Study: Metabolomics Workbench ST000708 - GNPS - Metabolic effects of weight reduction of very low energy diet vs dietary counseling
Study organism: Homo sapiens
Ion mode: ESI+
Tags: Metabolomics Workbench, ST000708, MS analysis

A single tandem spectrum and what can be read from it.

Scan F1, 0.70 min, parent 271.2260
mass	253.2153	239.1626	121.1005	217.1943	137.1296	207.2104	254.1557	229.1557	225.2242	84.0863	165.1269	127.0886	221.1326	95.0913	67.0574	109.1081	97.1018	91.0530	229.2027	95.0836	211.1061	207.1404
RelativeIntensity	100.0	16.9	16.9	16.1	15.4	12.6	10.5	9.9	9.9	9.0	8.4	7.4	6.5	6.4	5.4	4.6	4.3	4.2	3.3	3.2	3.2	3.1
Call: C16H31O3+; most likely C16H30O3 as [M+H]+. No structure assigned. Estimated probability 0.94.
Assigned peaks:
  97.1018: C7H13+
  121.1005: C9H13+
  207.2104: C15H27+
  217.1943: C16H25+
  253.2153: C16H29O2+
Structure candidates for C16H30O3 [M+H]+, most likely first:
  5-Oxohexadecanoic acid, CCCCCCCCCCCC(=O)CCCC(=O)O, p=0.07
  8-Oxohexadecanoic acid, CCCCCCCCC(=O)CCCCCCC(=O)O, p=0.03
  none of these, p=0.90
